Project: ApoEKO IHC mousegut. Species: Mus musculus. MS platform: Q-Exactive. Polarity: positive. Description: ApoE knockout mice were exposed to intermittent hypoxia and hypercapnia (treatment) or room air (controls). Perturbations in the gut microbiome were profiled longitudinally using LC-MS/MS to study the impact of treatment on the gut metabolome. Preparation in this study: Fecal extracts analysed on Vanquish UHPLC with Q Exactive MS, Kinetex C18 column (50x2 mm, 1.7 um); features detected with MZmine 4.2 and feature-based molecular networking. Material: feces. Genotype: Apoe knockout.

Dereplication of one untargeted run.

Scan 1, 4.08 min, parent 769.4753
dominant at m/z 85.029 [C4H5O2+]	95.086 [C7H11+]	97.029 [C5H5O2+]	109.102 [C8H13+]	149.133 [C11H17+]	175.149 [C13H19+]	189.165 [C14H21+]	207.175 [C14H23O+]	421.347	439.358 [C30H47O2+].
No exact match. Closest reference: Cauloside C, CC1(C)CCC2(C(=O)O)CCC3(C)C(=CCC4C5(C)CCC(OC6OCC(O)C(O)C6OC6OC(CO)C(O)C(O)C6O)C(C)(CO)C5CCC43C)C2C1 ([M+H]+ 767.4576), shifted by +2.0157 (+H2). Ion C41H69O13+, neutral C41H68O13. Treat the relationship as a lead only.

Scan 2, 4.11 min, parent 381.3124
dominant at m/z 70.066 [C4H8N+]	72.081 [C4H10N+]	81.070 [C6H9+]	93.070 [C7H9+]	95.086 [C7H11+]	323.186	346.275 [C22H36NO2+ (loss of H2O + NH3)]	363.302 [C22H39N2O2+ (loss of H2O)]	365.317	381.312 [C22H41N2O3+ (precursor)].
Ion formula C22H41N2O3+; adduct and structure open. (p = 0.92)

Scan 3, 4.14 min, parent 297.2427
dominant at m/z 67.055 [C5H7+]	81.070 [C6H9+]	95.086 [C7H11+]	109.102 [C8H13+]	121.102 [C9H13+]	123.117 [C9H15+].
intermediate at m/z 69.070 [C5H9+]	93.070 [C7H9+]	147.117 [C11H15+]	161.133 [C12H17+].
Ion formula C18H33O3+; adduct and structure open. (p = 1.00)

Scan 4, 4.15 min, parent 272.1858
dominant at m/z 195.139 [C12H19O2+ (loss of C2H7NO2)]	255.160 [C14H23O4+ (loss of NH3)].
intermediate at m/z 81.070 [C6H9+]	95.086 [C7H11+]	109.102 [C8H13+]	149.133 [C11H17+]	151.148 [C11H19+]	196.142	256.163.
minor at m/z 139.076 [C8H11O2+].
Ion formula C14H26NO4+; adduct and structure open. (p = 1.00)

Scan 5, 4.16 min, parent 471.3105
dominant at m/z 95.086 [C7H11+]	107.086 [C8H11+]	119.086 [C9H11+]	133.102 [C10H13+]	145.102 [C11H13+]	149.097 [C10H13O+]	159.117 [C12H15+]	175.112 [C12H15O+]	407.295 [C28H39O2+ (loss of CH2O2 + H2O)]	435.291 [C29H39O3+ (loss of 2 H2O)].
Likely formula C29H42O5 ([M+H]+, ion C29H43O5+). (p = 0.80).
Structure candidates for C29H42O5 [M+H]+, most likely first: C=C1C(O)C(O)CC2(C)C1CCC1(C)C2C2OC2C23OC(=O)C4(CCC(C)(C)CC42)CCC13C 0.11; other 0.89

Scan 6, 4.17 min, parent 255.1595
dominant at m/z 109.102 [C8H13+]	195.139 [C12H19O2+ (loss of C2H4O2)]	196.142.
intermediate at m/z 57.070 [C4H9+]	81.070 [C6H9+]	95.086 [C7H11+]	107.086 [C8H11+]	139.076 [C8H11O2+]	149.133 [C11H17+]	151.149 [C11H19+].
Ion formula C14H23O4+; adduct and structure open. (p = 0.99)

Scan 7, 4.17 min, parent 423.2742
dominant at m/z 93.070 [C7H9+]	95.086 [C7H11+]	341.248 [C23H33O2+ (loss of CH6O4)]	405.264 [C24H37O5+ (loss of H2O)]	406.268.
intermediate at m/z 81.070 [C6H9+]	107.086 [C8H11+]	145.102 [C11H13+]	159.117 [C12H15+]	351.232 [C24H31O2+ (loss of H8O4)].
Likely formula C24H38O6 ([M+H]+, ion C24H39O6+). (p = 0.95)

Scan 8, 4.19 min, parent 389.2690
dominant at m/z 95.086 [C7H11+]	135.117 [C10H15+]	147.117 [C11H15+]	157.102 [C12H13+]	159.117 [C12H15+]	335.238 [C24H31O+ (loss of 3 H2O)]	353.248 [C24H33O2+ (loss of 2 H2O)]	355.264	371.259 [C24H35O3+ (loss of H2O)]	389.269 [C24H37O4+ (precursor)].
Ion formula C24H37O4+; adduct and structure open. Class: Steroids and steroid derivatives. Possibly formed in the source. (p = 1.00)

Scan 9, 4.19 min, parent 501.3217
dominant at m/z 95.086 [C7H11+]	109.102 [C8H13+]	119.086 [C9H11+]	121.102 [C9H13+]	145.102 [C11H13+]	159.117 [C12H15+]	161.133 [C12H17+]	173.133 [C13H17+]	177.164 [C13H21+]	187.149 [C14H19+].
Formula only (level 4): ion C30H45O6+; adduct uncertain.

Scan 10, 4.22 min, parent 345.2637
dominant at m/z 67.055 [C5H7+]	81.070 [C6H9+]	93.070 [C7H9+]	95.086 [C7H11+]	107.086 [C8H11+]	109.102 [C8H13+]	121.102 [C9H13+]	135.117 [C10H15+]	177.055	277.217 [C18H29O2+ (loss of CH8O3)].
Likely formula C19H36O5 ([M+H]+, ion C19H37O5+). (p = 0.98)

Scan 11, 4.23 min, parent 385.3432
dominant at m/z 72.082 [C4H10N+]	350.306 [C22H40NO2+ (loss of H2O + NH3)]	367.333 [C22H43N2O2+ (loss of H2O)]	368.336	385.343 [C22H45N2O3+ (precursor)].
intermediate at m/z 81.071 [C6H9+]	95.086 [C7H11+]	109.102 [C8H13+]	121.102 [C9H13+]	351.309.
Likely formula C22H44N2O3 ([M+H]+, ion C22H45N2O3+). (p = 0.98)

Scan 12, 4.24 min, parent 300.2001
dominant at m/z 79.055 [C6H7+]	81.070 [C6H9+]	93.070 [C7H9+]	95.086 [C7H11+]	107.086 [C8H11+]	109.102 [C8H13+]	121.102 [C9H13+]	163.148 [C12H19+]	165.091 [C10H13O2+]	283.173 [C16H27O2S+ (loss of NH3)].
Ion formula C16H30NO2S+; adduct and structure open. (p = 0.93)

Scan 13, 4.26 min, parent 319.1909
dominant at m/z 165.091 [C10H13O2+]	203.108 [C13H15O2+]	301.180 [C19H25O3+ (loss of H2O)].
intermediate at m/z 93.070 [C7H9+]	149.097 [C10H13O+]	166.095	177.092 [C11H13O2+]	189.092 [C12H13O2+]	283.170 [C19H23O2+ (loss of 2 H2O)]	319.191 [C19H27O4+ (precursor)].
Ion formula C19H27O4+; adduct and structure open. (p = 1.00)

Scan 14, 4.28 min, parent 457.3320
dominant at m/z 81.070 [C6H9+]	95.086 [C7H11+]	107.086 [C8H11+]	109.102 [C8H13+]	121.102 [C9H13+]	133.102 [C10H13+]	135.117 [C10H15+]	161.133 [C12H17+]	175.149 [C13H19+]	189.165 [C14H21+].
Ion formula C29H45O4+; adduct and structure open. (p = 1.00)

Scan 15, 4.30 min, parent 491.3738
dominant at m/z 95.086 [C7H11+]	107.086 [C8H11+]	119.086 [C9H11+]	121.102 [C9H13+]	133.102 [C10H13+]	159.117 [C12H15+]	161.133 [C12H17+]	173.133 [C13H17+]	175.149 [C13H19+]	189.165 [C14H21+].
Ion formula C30H51O5+; adduct and structure open. (p = 1.00)

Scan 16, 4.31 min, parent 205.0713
dominant at m/z 69.034 [C4H5O+]	85.029 [C4H5O2+]	109.029 [C6H5O2+ (loss of C2H8O4)]	127.040 [C6H7O3+ (loss of C2H6O3)].
intermediate at m/z 61.029 [C2H5O2+]	81.034 [C5H5O+]	97.029 [C5H5O2+]	99.044 [C5H7O2+]	145.050 [C6H9O4+ (loss of C2H4O2)].
minor at m/z 86.032.
Ion formula C8H13O6+; adduct and structure open. (p = 1.00)

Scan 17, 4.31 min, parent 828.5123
dominant at m/z 85.029 [C4H5O2+]	97.029 [C5H5O2+]	109.029 [C6H5O2+]	127.039 [C6H7O3+]	145.050 [C6H9O4+]	187.061 [C8H11O5+]	205.071 [C8H13O6+].
intermediate at m/z 69.034 [C4H5O+]	99.044 [C5H7O2+]	439.358 [C30H47O2+].
Likely formula C43H70O14 ([M+NH4]+, ion C43H74NO14+). (p = 0.98)

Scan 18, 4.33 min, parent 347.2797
dominant at m/z 67.055 [C5H7+]	81.070 [C6H9+]	95.086 [C7H11+]	107.086 [C8H11+]	109.102 [C8H13+]	121.102 [C9H13+]	123.117 [C9H15+]	261.222 [C18H29O+ (loss of CH10O4)]	279.232 [C18H31O2+ (loss of CH8O3)]	280.236.
Likely formula C19H38O5 ([M+H]+, ion C19H39O5+). (p = 0.98).
Structure candidates for C19H38O5 [M+H]+, most likely first: methyl 9,10,18-trihydroxyoctadecanoate, COC(=O)CCCCCCCC(O)C(O)CCCCCCCCO 0.04; 9,18-dihydroxy-10-methoxyoctadecanoic acid, COC(CCCCCCCCO)C(O)CCCCCCCC(=O)O 0.04; 10,18-dihydroxy-9-methoxyoctadecanoic acid, COC(CCCCCCCC(=O)O)C(O)CCCCCCCCO 0.04; other 0.88

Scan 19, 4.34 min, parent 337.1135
dominant at m/z 69.034 [C4H5O+]	85.029 [C4H5O2+]	97.029 [C5H5O2+]	99.044 [C5H7O2+]	127.039 [C6H7O3+]	145.050 [C6H9O4+].
intermediate at m/z 81.070 [C6H9+]	95.086 [C7H11+]	109.102 [C8H13+]	320.271.
Best ion formula, uncertain: C13H21O10+. (p = 0.86)

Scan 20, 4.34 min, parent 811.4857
dominant at m/z 69.034 [C4H5O+]	85.029 [C4H5O2+]	95.086 [C7H11+]	97.029 [C5H5O2+]	109.029 [C6H5O2+]	127.039 [C6H7O3+]	145.050 [C6H9O4+]	187.061 [C8H11O5+]	205.071 [C8H13O6+].
intermediate at m/z 99.044 [C5H7O2+].
Likely formula C43H70O14 ([M+H]+, ion C43H71O14+). (p = 0.99)

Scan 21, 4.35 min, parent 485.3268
dominant at m/z 95.086 [C7H11+]	107.086 [C8H11+]	119.086 [C9H11+]	145.102 [C11H13+]	159.117 [C12H15+]	161.133 [C12H17+]	173.133 [C13H17+]	175.149 [C13H19+]	187.149 [C14H19+]	201.165 [C15H21+].
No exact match. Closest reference: Asiatic Acid, CC1CCC2(C(=O)O)CCC3(C)C(=CCC4C5(C)CC(O)C(O)C(C)(CO)C5CCC43C)C2C1C ([M+H-H2O]+ 471.3469), shifted by +13.9793 (+O -H2). Ion formula C30H45O5+. Reads as CH2 oxidized to a carbonyl. The scaffold is a hypothesis.

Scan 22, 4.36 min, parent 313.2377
dominant at m/z 67.055 [C5H7+]	81.070 [C6H9+]	93.070 [C7H9+]	95.086 [C7H11+]	107.086 [C8H11+]	109.102 [C8H13+]	121.102 [C9H13+]	135.117 [C10H15+]	277.217 [C18H29O2+ (loss of 2 H2O)]	295.227 [C18H31O3+ (loss of H2O)].
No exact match. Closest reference: FA 18:2;O3 ([M+H-H2O]+ 311.2217), shifted by +2.0157 (+H2). Ion formula C18H33O4+. Likely change: two more hydrogens (a reduced form). The scaffold is a hypothesis.

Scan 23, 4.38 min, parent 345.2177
dominant at m/z 146.061 [C9H8NO+]	147.056 [C8H7N2O+]	284.201 [C19H26NO+ (loss of CH3NO2)]	285.196 [C18H25N2O+ (loss of C2H4O2)]	286.200	345.218 [C20H29N2O3+ (precursor)].
intermediate at m/z 161.071 [C9H9N2O+]	206.070 [C10H10N2O3+•]	219.077 [C11H11N2O3+]	279.232.
Likely formula C20H28N2O3 ([M+H]+, ion C20H29N2O3+). (p = 0.85)

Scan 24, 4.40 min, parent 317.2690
dominant at m/z 69.070 [C5H9+]	81.070 [C6H9+]	83.086 [C6H11+]	95.086 [C7H11+]	97.101 [C7H13+]	107.086 [C8H11+]	109.102 [C8H13+]	121.102 [C9H13+]	123.117 [C9H15+]	135.118 [C10H15+].
Likely formula C18H36O4 ([M+H]+, ion C18H37O4+). (p = 0.94)

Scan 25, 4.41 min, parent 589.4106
dominant at m/z 95.086 [C7H11+]	107.086 [C8H11+]	109.102 [C8H13+]	119.086 [C9H11+]	121.102 [C9H13+]	135.117 [C10H15+]	175.149 [C13H19+]	189.165 [C14H21+]	201.165 [C15H21+]	343.166.
Ion formula C35H57O7+; adduct and structure open. (p = 1.00)

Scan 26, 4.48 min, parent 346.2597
dominant at m/z 67.055 [C5H7+]	81.070 [C6H9+]	93.070 [C7H9+]	95.086 [C7H11+]	109.102 [C8H13+]	121.102 [C9H13+]	173.118 [C9H17O3+]	275.201 [C18H27O2+ (loss of H9NO3)]	279.232	293.212 [C18H29O3+ (loss of 2 H2O + NH3)].
Ion formula C18H36NO5+; adduct and structure open. (p = 1.00)

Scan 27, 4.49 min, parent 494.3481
dominant at m/z 60.081 [C3H10N+]	85.029 [C4H5O2+]	123.044 [C7H7O2+]	333.243 [C21H33O3+]	494.348 [C28H48NO6+ (precursor)].
intermediate at m/z 144.102 [C7H14NO2+]	165.091 [C10H13O2+]	334.246.
minor at m/z 95.086 [C7H11+]	124.048.
Lipid: CAR 21:4;O2 (C28H47NO6, [M+H]+). The places of the oxygens and of any double bond are not determined.

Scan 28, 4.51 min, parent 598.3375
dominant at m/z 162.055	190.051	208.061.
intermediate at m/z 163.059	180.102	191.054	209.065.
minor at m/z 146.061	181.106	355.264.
Unknown.

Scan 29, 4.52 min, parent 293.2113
dominant at m/z 67.055 [C5H7+]	79.055 [C6H7+]	81.070 [C6H9+]	93.070 [C7H9+]	95.086 [C7H11+]	107.086 [C8H11+]	133.102 [C10H13+]	151.112 [C10H15O+]	275.201 [C18H27O2+ (loss of H2O)]	293.212 [C18H29O3+ (precursor)].
Ion formula C18H29O3+; adduct and structure open. (p = 1.00) Possibly an in-source product of 26.

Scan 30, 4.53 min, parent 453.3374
dominant at m/z 95.086 [C7H11+]	107.086 [C8H11+]	109.102 [C8H13+]	119.086 [C9H11+]	121.102 [C9H13+]	147.117 [C11H15+]	159.117 [C12H15+]	187.149 [C14H19+]	201.165 [C15H21+]	413.267.
Ion formula C30H45O3+; adduct and structure open. (p = 1.00)
